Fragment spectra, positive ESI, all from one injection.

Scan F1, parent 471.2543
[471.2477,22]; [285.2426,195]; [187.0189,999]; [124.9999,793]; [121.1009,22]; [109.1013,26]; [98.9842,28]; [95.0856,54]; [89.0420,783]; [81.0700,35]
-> Unknown. Retention 581 s.

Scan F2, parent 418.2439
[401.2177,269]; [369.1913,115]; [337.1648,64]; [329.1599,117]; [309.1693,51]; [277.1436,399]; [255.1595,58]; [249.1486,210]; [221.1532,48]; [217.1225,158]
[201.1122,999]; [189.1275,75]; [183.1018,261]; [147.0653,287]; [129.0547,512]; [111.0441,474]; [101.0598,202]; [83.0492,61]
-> Ion formula C20H36NO8+; adduct and structure open. Retention 602 s.
Peak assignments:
m/z 83.0492 C5H7O+
m/z 101.0598 C5H9O2+
m/z 111.0441 C6H7O2+
m/z 129.0547 C6H9O3+
m/z 147.0653 C6H11O4+
m/z 183.1018 C10H15O3+
m/z 189.1275 C13H17O+
m/z 201.1122 C10H17O4+
m/z 217.1225 C14H17O2+
m/z 221.1532 C14H21O2+
m/z 255.1595 C14H23O4+
m/z 309.1693 C17H25O5+
m/z 329.1599 C16H25O7+ loss of C4H11NO
m/z 337.1648 C18H25O6+ loss of C2H11NO2
m/z 369.1913 C19H29O7+ loss of CH7NO
m/z 401.2177 C20H33O8+ loss of NH3

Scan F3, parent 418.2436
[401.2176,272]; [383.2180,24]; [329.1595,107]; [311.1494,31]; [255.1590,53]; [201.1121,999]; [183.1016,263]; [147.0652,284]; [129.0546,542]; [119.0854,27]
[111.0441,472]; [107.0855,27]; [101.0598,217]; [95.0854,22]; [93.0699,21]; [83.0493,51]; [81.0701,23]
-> Ion formula C20H36NO8+; adduct and structure open. Retention 592 s.
Peak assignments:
m/z 83.0493 C5H7O+
m/z 101.0598 C5H9O2+
m/z 111.0441 C6H7O2+
m/z 129.0546 C6H9O3+
m/z 147.0652 C6H11O4+
m/z 183.1016 C10H15O3+
m/z 201.1121 C10H17O4+
m/z 255.1590 C14H23O4+
m/z 329.1595 C16H25O7+ loss of C4H11NO
m/z 401.2176 C20H33O8+ loss of NH3

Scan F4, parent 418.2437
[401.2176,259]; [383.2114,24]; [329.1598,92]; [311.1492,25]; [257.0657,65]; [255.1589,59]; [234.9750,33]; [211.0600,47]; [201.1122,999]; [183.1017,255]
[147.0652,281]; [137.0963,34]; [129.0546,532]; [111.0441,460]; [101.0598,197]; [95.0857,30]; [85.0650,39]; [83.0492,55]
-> Ion formula C20H36NO8+; adduct and structure open. Retention 608 s.
Peak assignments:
m/z 83.0492 C5H7O+
m/z 101.0598 C5H9O2+
m/z 111.0441 C6H7O2+
m/z 129.0546 C6H9O3+
m/z 147.0652 C6H11O4+
m/z 183.1017 C10H15O3+
m/z 201.1122 C10H17O4+
m/z 211.0600 C10H11O5+
m/z 255.1589 C14H23O4+
m/z 329.1598 C16H25O7+ loss of C4H11NO
m/z 401.2176 C20H33O8+ loss of NH3

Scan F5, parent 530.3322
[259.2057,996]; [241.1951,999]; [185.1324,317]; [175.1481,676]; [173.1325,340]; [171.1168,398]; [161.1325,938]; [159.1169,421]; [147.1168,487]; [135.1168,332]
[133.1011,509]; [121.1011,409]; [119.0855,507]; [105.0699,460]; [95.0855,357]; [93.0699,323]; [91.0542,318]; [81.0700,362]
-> Likely formula C27H44O9 ([M+NH4]+, ion C27H48NO9+). Retention 597 s.
Peak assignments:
m/z 81.0700 C6H9+
m/z 91.0542 C7H7+
m/z 93.0699 C7H9+
m/z 95.0855 C7H11+
m/z 105.0699 C8H9+
m/z 119.0855 C9H11+
m/z 121.1011 C9H13+
m/z 133.1011 C10H13+
m/z 135.1168 C10H15+
m/z 147.1168 C11H15+
m/z 159.1169 C12H15+
m/z 161.1325 C12H17+
m/z 171.1168 C13H15+
m/z 173.1325 C13H17+
m/z 175.1481 C13H19+
m/z 185.1324 C14H17+
m/z 241.1951 C18H25+
m/z 259.2057 C18H27O+

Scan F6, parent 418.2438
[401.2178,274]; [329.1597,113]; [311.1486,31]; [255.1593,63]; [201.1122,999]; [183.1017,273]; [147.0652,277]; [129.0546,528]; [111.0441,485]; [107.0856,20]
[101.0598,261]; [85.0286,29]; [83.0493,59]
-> Ion formula C20H36NO8+; adduct and structure open. Retention 586 s.
Peak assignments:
m/z 83.0493 C5H7O+
m/z 101.0598 C5H9O2+
m/z 111.0441 C6H7O2+
m/z 129.0546 C6H9O3+
m/z 147.0652 C6H11O4+
m/z 183.1017 C10H15O3+
m/z 201.1122 C10H17O4+
m/z 255.1593 C14H23O4+
m/z 329.1597 C16H25O7+ loss of C4H11NO
m/z 401.2178 C20H33O8+ loss of NH3

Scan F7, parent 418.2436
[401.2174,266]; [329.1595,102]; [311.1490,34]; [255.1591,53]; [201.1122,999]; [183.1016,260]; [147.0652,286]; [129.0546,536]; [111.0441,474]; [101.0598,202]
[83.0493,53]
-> Level 3: C20H32O8 | [M+NH4]+ | (AA-BD)2 cylic or isomer | O=C1CCCCC(=O)OCCCCOC(=O)CCCCC(=O)OCCCCO1. Retention 579 s.
Peak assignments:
m/z 83.0493 C5H7O+
m/z 101.0598 C5H9O2+
m/z 111.0441 C6H7O2+
m/z 129.0546 C6H9O3+
m/z 147.0652 C6H11O4+
m/z 183.1016 C10H15O3+
m/z 201.1122 C10H17O4+
m/z 255.1591 C14H23O4+
m/z 401.2174 C20H33O8+ loss of NH3

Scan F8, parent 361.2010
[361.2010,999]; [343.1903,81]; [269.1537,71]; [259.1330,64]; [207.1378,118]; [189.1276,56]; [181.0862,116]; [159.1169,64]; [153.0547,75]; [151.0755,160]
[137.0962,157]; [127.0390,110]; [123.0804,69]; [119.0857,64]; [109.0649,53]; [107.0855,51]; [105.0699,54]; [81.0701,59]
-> Ion formula C21H29O5+; adduct and structure open. Retention 581 s.
Peak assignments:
m/z 81.0701 C6H9+
m/z 105.0699 C8H9+
m/z 107.0855 C8H11+
m/z 109.0649 C7H9O+
m/z 119.0857 C9H11+
m/z 123.0804 C8H11O+
m/z 127.0390 C6H7O3+
m/z 137.0962 C9H13O+
m/z 151.0755 C9H11O2+
m/z 153.0547 C8H9O3+
m/z 159.1169 C12H15+
m/z 181.0862 C10H13O3+
m/z 189.1276 C13H17O+
m/z 207.1378 C13H19O2+
m/z 259.1330 C16H19O3+
m/z 269.1537 C18H21O2+ loss of C3H8O3
m/z 343.1903 C21H27O4+ loss of H2O
m/z 361.2010 C21H29O5+ precursor

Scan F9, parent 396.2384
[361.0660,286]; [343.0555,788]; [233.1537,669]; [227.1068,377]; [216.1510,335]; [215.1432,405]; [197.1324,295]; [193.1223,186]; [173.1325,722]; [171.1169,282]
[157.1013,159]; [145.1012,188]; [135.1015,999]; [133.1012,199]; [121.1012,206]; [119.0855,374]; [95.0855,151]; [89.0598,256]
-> Likely formula C21H30O6 ([M+NH4]+, ion C21H34NO6+). Retention 584 s.
Peak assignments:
m/z 95.0855 C7H11+
m/z 119.0855 C9H11+
m/z 121.1012 C9H13+
m/z 133.1012 C10H13+
m/z 135.1015 C6H15O3+
m/z 145.1012 C11H13+
m/z 157.1013 C12H13+
m/z 171.1169 C13H15+
m/z 173.1325 C13H17+
m/z 193.1223 C12H17O2+
m/z 197.1324 C15H17+
m/z 215.1432 C15H19O+
m/z 216.1510 C15H20O+•
m/z 233.1537 C15H21O2+

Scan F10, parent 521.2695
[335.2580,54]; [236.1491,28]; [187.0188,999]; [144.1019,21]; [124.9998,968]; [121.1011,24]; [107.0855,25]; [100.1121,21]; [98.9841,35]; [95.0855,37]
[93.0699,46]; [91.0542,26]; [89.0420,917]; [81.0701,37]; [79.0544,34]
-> No confident match or formula. Retention 589 s.

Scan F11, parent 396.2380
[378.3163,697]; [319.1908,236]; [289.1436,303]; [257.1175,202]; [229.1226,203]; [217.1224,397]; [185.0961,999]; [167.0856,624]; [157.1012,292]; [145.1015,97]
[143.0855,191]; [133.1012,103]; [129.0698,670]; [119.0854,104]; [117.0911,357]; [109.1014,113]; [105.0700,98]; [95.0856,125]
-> Likely formula C21H30O6 ([M+NH4]+, ion C21H34NO6+). Retention 599 s.
Peak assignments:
m/z 95.0856 C7H11+
m/z 105.0700 C8H9+
m/z 109.1014 C8H13+
m/z 117.0911 C6H13O2+
m/z 119.0854 C9H11+
m/z 129.0698 C10H9+
m/z 133.1012 C10H13+
m/z 143.0855 C11H11+
m/z 145.1015 C11H13+
m/z 157.1012 C12H13+
m/z 167.0856 C13H11+
m/z 185.0961 C13H13O+
m/z 217.1224 C14H17O2+
m/z 319.1908 C19H27O4+ loss of C2H7NO2

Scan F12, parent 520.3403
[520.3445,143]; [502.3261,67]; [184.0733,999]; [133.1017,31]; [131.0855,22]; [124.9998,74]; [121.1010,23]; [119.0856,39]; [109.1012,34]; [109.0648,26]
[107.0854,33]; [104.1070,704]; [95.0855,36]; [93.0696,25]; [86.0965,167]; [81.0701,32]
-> Lipid: LPC 18:2 (C26H50NO7P, [M+H]+). Double-bond position and branching are not determined. Retention 610 s.
Peak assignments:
m/z 86.0965 C5H12N+
m/z 104.1070 C5H14NO+
m/z 124.9998 C2H6O4P+
m/z 184.0733 C5H15NO4P+
m/z 520.3445 C26H51NO7P+ precursor

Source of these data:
Source given for the study: environmental samples
Acquired on: Q Exactive
Study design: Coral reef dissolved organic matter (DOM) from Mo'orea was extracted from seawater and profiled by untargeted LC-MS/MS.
Material: seawater DOM (PPL extract)
Setting: coral reef, Mo'orea
Method: Q Exactive LC-MS/MS, PPL extract
Data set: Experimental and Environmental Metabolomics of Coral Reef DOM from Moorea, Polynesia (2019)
